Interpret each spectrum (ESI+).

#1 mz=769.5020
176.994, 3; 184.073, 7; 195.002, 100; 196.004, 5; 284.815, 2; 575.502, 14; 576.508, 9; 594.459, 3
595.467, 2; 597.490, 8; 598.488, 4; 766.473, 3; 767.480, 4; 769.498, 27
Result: Ion formula probably C40H75NaO10P+. Observed at 609 s.
Assigned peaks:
- 769.498: C40H75NaO10P+ precursor
- 597.490: C39H65O4+ loss of CH10NaO6P
- 195.002: C3H9NaO6P+

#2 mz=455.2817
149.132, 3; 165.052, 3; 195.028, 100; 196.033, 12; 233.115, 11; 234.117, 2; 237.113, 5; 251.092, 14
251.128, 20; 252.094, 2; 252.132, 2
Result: The ion is C28H39O5+. Likely class: Prenol lipids. Observed at 489 s.
Assigned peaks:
- 251.128: C14H19O4+
- 251.092: C13H15O5+
- 237.113: C13H17O4+
- 233.115: C14H17O3+
- 195.028: C9H7O5+

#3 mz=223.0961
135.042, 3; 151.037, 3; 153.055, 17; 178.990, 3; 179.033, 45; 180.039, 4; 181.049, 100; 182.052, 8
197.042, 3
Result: C12H15O4+; most likely C12H14O4 as [M+H]+. No structure assigned. Observed at 310 s.
Assigned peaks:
- 181.049: C9H9O4+ loss of C3H6
- 179.033: C9H7O4+ loss of C3H8
- 153.055: C8H9O3+ loss of C4H6O

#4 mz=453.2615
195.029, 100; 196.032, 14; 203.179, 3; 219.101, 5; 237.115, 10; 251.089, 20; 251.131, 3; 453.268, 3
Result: The ion is C28H37O5+. Observed at 475 s.
Assigned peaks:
- 251.089: C13H15O5+
- 219.101: C13H15O3+
- 195.029: C9H7O5+

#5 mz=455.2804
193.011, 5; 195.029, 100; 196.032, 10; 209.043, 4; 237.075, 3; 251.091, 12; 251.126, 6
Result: The ion is C28H39O5+. Observed at 533 s.
Assigned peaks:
- 251.126: C14H19O4+
- 251.091: C13H15O5+
- 195.029: C9H7O5+

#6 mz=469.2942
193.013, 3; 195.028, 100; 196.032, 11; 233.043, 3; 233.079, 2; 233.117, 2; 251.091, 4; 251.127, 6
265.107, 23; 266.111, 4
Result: The ion is C29H41O5+. Observed at 509 s.
Assigned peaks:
- 265.107: C14H17O5+
- 251.127: C14H19O4+
- 195.028: C9H7O5+

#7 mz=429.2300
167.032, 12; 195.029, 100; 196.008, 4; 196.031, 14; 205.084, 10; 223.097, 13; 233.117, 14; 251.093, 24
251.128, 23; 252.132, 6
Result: No confident match or formula. Observed at 458 s.

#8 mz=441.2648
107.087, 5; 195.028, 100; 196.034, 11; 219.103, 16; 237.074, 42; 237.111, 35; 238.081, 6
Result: C27H37O5+; most likely C27H36O5 as [M+H]+. No structure assigned. Observed at 520 s.
Assigned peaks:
- 237.111: C13H17O4+
- 237.074: C12H13O5+
- 195.028: C9H7O5+
Chance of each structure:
- CC(C)CC1c2c(O)c(C=O)c(O)c(C=O)c2OC23CCC1(C)C2C1C(CC3C)C1(C)C as [M+H]+: 17%
- CCCC1c2c(O)c(C=O)c(O)c(C=O)c2OC2(C)CCC3C(C=C(C)CCC12)C3(C)C as [M+H]+: 16%
- CC(C)CC(c1c(O)c(C=O)c(O)c(C=O)c1O)C1CCC(C)(O)C2C1CCC1C2C1(C)C as [M+H-H2O]+: 6%
- C=C1CCC2C(C3C1CCC3(C)Cc1c(O)c(C=O)c(O)c(C(=O)CCC)c1O)C2(C)C as [M+H]+: 3%
- not listed: 58%

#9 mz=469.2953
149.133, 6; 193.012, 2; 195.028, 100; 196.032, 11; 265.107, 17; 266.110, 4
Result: The ion is C29H41O5+. Observed at 518 s.
Assigned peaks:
- 265.107: C14H17O5+
- 195.028: C9H7O5+
- 149.133: C11H17+

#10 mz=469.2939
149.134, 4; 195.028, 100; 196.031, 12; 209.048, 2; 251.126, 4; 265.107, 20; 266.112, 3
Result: The ion is C29H41O5+. Observed at 510 s.
Assigned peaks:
- 265.107: C14H17O5+
- 195.028: C9H7O5+

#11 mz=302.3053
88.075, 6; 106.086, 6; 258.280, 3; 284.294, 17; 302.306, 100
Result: The ion is C18H40NO2+. Observed at 386 s.
Assigned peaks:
- 302.306: C18H40NO2+ precursor
- 284.294: C18H38NO+ loss of H2O
- 258.280: C16H36NO+ loss of C2H4O

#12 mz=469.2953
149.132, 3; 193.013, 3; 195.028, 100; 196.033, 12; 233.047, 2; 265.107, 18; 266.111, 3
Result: The ion is C29H41O5+. Observed at 512 s.
Assigned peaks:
- 265.107: C14H17O5+
- 195.028: C9H7O5+

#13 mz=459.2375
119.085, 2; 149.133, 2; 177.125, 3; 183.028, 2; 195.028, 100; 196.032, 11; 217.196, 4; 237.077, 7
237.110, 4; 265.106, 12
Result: Unassigned. Observed at 394 s.

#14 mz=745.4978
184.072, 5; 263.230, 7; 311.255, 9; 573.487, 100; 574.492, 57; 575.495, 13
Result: C40H74O10P+; most likely C40H73O10P as [M+H]+. No structure assigned. Likely class: Glycerophospholipids. Observed at 506 s.
Assigned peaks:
- 574.492: C37H66O4+•
- 573.487: C37H65O4+ loss of C3H9O6P
- 311.255: C19H35O3+

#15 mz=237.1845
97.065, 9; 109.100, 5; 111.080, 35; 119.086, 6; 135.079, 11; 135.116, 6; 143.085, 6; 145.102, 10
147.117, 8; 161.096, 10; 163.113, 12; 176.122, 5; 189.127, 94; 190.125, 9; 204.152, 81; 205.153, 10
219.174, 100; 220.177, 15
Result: C15H25O2+; most likely C15H24O2 as [M+H]+. No structure assigned. Observed at 313 s.
Assigned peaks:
- 219.174: C15H23O+ loss of H2O
- 189.127: C13H17O+ loss of C2H8O
- 147.117: C11H15+ loss of C4H10O2
- 135.116: C10H15+ loss of C5H10O2
- 135.079: C9H11O+ loss of C6H14O
- 119.086: C9H11+ loss of C6H14O2
- 111.080: C7H11O+ loss of C8H14O
- 109.100: C8H13+ loss of C7H12O2
- 97.065: C6H9O+ loss of C9H16O
Chance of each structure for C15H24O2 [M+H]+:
- CC1=CC2C(CC1=O)C(C)CC(O)C2C(C)C: 24%
- Carissone, CC1=C2CC(C(C)(C)O)CCC2(C)CCC1=O: 21%
- 11-hydroxyeremophil-1(10)-en-2-one, CC1CC(=O)C=C2CCC(C(C)(C)O)CC21C: 4%
- CC1CC(=O)C2=C1CC(C(C)(C)O)CCC2C: 3%
- not listed: 48%

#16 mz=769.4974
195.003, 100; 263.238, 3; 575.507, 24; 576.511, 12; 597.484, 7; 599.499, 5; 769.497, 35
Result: Ion formula probably C40H75NaO10P+. Observed at 645 s.
Assigned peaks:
- 769.497: C40H75NaO10P+ precursor
- 195.003: C3H9NaO6P+

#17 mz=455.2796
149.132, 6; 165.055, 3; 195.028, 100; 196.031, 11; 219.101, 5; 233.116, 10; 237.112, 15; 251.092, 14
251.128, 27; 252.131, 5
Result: C28H39O5+; most likely C28H38O5 as [M+H]+. No structure assigned. Likely class: Prenol lipids. Observed at 492 s.
Assigned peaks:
- 251.128: C14H19O4+
- 251.092: C13H15O5+
- 237.112: C13H17O4+
- 233.116: C14H17O3+
- 219.101: C13H15O3+
- 195.028: C9H7O5+
- 149.132: C11H17+
Chance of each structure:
- Macrocarpal C, C=C1CCC2C(C3C1CCC3(C)C(CC(C)C)c1c(O)c(C=O)c(O)c(C=O)c1O)C2(C)C as [M+H]+: 28%
- Euglobal IVa, CC1=CCCC2(C)Oc3c(C=O)c(O)c(C=O)c(O)c3C(CC(C)C)C2C2C(CC1)C2(C)C as [M+H]+: 7%
- Macrocarpal B, CC(C)CC(c1c(O)c(C=O)c(O)c(C=O)c1O)C1(C)CCC2C1C1C(CCC2(C)O)C1(C)C as [M+H-H2O]+: 5%
- C=C1CCC2(C)CC2(C)C2C1CCC2(C)C(CC(C)C)c1c(O)c(C=O)c(O)c(C=O)c1O as [M+H]+: 5%
- not listed: 55%

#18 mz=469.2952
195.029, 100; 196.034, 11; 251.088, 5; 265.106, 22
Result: The ion is C29H41O5+. Observed at 552 s.
Assigned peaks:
- 265.106: C14H17O5+
- 195.029: C9H7O5+

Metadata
Source given for the study: food metagenome
Mass spectrometer: maXis
Preparation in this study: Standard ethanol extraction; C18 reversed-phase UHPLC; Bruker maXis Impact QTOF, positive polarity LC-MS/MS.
Extract: ethanol
Material: lemon guava
Method: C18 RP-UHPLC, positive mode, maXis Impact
Project: GFOP - Food - Plate20 fruit/veg
MassIVE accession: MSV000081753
